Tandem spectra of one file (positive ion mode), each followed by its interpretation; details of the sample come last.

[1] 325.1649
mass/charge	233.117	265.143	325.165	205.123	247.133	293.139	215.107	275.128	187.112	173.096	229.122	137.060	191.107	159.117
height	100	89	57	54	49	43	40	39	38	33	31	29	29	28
annotation	C14H17O3+ loss of C3H8O3	C15H21O4+ loss of C2H4O2	precursor	C13H17O2+ loss of C4H8O4	C15H19O3+ loss of C2H6O3	C16H21O5+ loss of CH4O	C14H15O2+ loss of C3H10O4	C16H19O4+ loss of CH6O2	C13H15O+ loss of C4H10O5	C12H13O+ loss of C5H12O5	C15H17O2+ loss of C2H8O4	C8H9O2+ loss of C9H16O4	C12H15O2+ loss of C5H10O4	C12H15+ loss of C5H10O6
Assignment: Ion C17H25O6+, likely [M+H]+ of C17H24O6; structure open. tR 7.9 min.

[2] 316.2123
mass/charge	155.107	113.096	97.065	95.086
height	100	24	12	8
annotation	C9H15O2+ loss of C7H15NO3	C7H13O+	C6H9O+	C7H11+
Assignment: Ion C16H30NO5+, likely [M+NH4]+ of C16H26O5; structure open. tR 7.9 min.

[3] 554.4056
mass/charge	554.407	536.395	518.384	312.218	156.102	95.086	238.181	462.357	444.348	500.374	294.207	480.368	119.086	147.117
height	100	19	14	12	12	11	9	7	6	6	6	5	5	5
annotation	precursor	C31H54NO6+ loss of H2O	C31H52NO5+ loss of 2 H2O	C17H30NO4+	C8H14NO2+	C7H11+	C14H24NO2+	C28H48NO4+ loss of C3H8O3	C28H46NO3+ loss of C3H10O4	C31H50NO4+ loss of 3 H2O	C17H28NO3+	C28H50NO5+ loss of C3H6O2	C9H11+	C11H15+
Assignment: Ion C31H56NO7+, likely [M+H]+ of C31H55NO7; structure open. tR 7.9 min.

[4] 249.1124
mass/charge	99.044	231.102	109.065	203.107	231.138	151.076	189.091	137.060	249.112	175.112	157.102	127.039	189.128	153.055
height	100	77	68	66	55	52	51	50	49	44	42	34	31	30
annotation	C5H7O2+ loss of C9H10O2	C14H15O3+ loss of H2O	C7H9O+ loss of C7H8O3	C13H15O2+ loss of CH2O2	-	C9H11O2+ loss of C5H6O2	C12H13O2+ loss of C2H4O2	C8H9O2+ loss of C6H8O2	precursor	C12H15O+ loss of C2H2O3	C12H13+ loss of C2H4O4	C6H7O3+ loss of C8H10O	-	C8H9O3+ loss of C6H8O
Assignment: Ion formula C14H17O4+; adduct and structure open. tR 7.9 min.

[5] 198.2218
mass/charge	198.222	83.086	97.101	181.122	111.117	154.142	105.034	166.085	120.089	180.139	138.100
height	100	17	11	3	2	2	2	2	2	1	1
annotation	precursor	C6H11+ loss of C7H17N	C7H13+ loss of C6H15N	-	C8H15+ loss of C5H13N	-	-	-	-	-	-
Assignment: Ion formula C13H28N+; adduct and structure open. tR 8.0 min.

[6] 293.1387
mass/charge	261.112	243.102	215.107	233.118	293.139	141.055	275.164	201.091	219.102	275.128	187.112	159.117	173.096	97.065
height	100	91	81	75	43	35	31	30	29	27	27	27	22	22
annotation	C15H17O4+ loss of CH4O	C15H15O3+ loss of CH6O2	C14H15O2+ loss of C2H6O3	C14H17O3+ loss of C2H4O2	precursor	C7H9O3+ loss of C9H12O2	-	C13H13O2+ loss of C3H8O3	C13H15O3+ loss of C3H6O2	C16H19O4+ loss of H2O	C13H15O+ loss of C3H6O4	C12H15+ loss of C4H6O5	C12H13O+ loss of C4H8O4	C6H9O+ loss of C10H12O4
Assignment: Ion formula C16H21O5+; adduct and structure open. tR 8.1 min.

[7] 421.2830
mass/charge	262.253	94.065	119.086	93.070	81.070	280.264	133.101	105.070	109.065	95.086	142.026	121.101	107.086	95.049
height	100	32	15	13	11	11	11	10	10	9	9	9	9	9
annotation	C18H32N+ loss of C2H10NO5P	C6H8N+	C9H11+	C7H9+	C6H9+	C18H34NO+ loss of C2H8NO4P	C10H13+	C8H9+	C7H9O+	C7H11+	C2H9NO4P+	C9H13+	C8H11+	C6H7O+
Assignment: Ion C20H42N2O5P+, likely [M+H]+ of C20H41N2O5P; structure open. Likely class: Organic phosphoric acids and derivatives. tR 8.2 min.
Ranked candidates for C20H41N2O5P [M+H]+: 0.16 CCCCCCCCCC=CCCC=CC(O)C(N)COP(=O)(O)OCCN (in silico) | 0.84 other

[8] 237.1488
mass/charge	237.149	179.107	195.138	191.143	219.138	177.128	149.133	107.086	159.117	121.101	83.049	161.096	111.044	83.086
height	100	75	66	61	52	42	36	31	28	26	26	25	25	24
annotation	precursor	C11H15O2+ loss of C3H6O	-	C13H19O+ loss of CH2O2	C14H19O2+ loss of H2O	C12H17O+ loss of C2H4O2	C11H17+ loss of C3H4O3	C8H11+ loss of C6H10O3	C12H15+ loss of C2H6O3	C9H13+ loss of C5H8O3	C5H7O+ loss of C9H14O2	C11H13O+ loss of C3H8O2	-	C6H11+ loss of C8H10O3
Assignment: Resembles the [M+H-2H2O]+ spectrum of Dihydroartemisinin (CC1CCC2C(C)C(O)OC3OC4(C)CCC1C32OO4, m/z 249.1485); the precursor differs by -C. That gives C14H21O3+. The scaffold is a hypothesis. tR 8.2 min.

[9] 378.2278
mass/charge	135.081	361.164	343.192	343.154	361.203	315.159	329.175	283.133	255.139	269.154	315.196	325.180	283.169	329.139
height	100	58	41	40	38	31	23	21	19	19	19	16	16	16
annotation	C9H11O+	-	C21H27O4+ loss of H2O + NH3	-	-	C19H23O4+ loss of C2H9NO	C20H25O4+ loss of CH7NO	C18H19O3+ loss of C3H13NO2	-	C18H21O2+ loss of C3H11NO3	C20H27O3+ loss of CH5NO2	C21H25O3+ loss of 2 H2O + NH3	C19H23O2+ loss of C2H9NO3	-
Assignment: Ion C21H32NO5+, likely [M+NH4]+ of C21H28O5; structure open. tR 8.2 min.

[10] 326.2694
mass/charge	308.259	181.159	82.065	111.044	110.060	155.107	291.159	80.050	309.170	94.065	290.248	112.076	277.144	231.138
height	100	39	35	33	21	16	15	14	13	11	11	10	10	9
annotation	C19H34NO2+ loss of H2O	C12H21O+ loss of C7H15NO2	C5H8N+	C6H7O2+	C6H8NO+	C9H15O2+ loss of C10H21NO	-	C5H6N+	-	C6H8N+	C19H32NO+ loss of 2 H2O	C6H10NO+	-	-
Assignment: Ion formula C19H36NO3+; adduct and structure open. tR 8.3 min.

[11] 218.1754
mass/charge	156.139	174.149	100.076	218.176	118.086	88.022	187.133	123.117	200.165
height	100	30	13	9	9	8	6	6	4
annotation	C9H18NO+ loss of C2H6O2	C9H20NO2+ loss of C2H4O	C5H10NO+ loss of C6H14O2	precursor	C5H12NO2+ loss of C6H12O	-	C10H19O3+ loss of CH5N	C9H15+ loss of C2H9NO3	-
Assignment: Ion formula C11H24NO3+; adduct and structure open. tR 8.4 min.

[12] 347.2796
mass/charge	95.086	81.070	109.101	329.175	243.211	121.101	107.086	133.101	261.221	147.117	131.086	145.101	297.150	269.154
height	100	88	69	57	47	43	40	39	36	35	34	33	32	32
annotation	C7H11+	C6H9+	C8H13+	-	C18H27+ loss of CH12O5	C9H13+	C8H11+	C10H13+	C18H29O+ loss of CH10O4	C11H15+	C10H11+	C11H13+	-	-
Assignment: Ion C19H39O5+, likely [M+H]+ of C19H38O5; structure open. Likely class: Fatty Acyls. tR 8.4 min.
Ranked candidates for C19H38O5 [M+H]+: 0.04 methyl 9,10,18-trihydroxyoctadecanoate, COC(=O)CCCCCCCC(O)C(O)CCCCCCCCO | 0.04 9,18-dihydroxy-10-methoxyoctadecanoic acid, COC(CCCCCCCCO)C(O)CCCCCCCC(=O)O | 0.04 10,18-dihydroxy-9-methoxyoctadecanoic acid, COC(CCCCCCCC(=O)O)C(O)CCCCCCCCO | 0.88 other

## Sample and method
Source given for the study: Ocean Environmental Samples
MS platform: Q Exactive
Study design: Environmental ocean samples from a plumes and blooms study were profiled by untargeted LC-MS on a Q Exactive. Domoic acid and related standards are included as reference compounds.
This injection: method: Q Exactive LC-MS
Project: 220420 PlumesBlooms EnvMetabOrbi
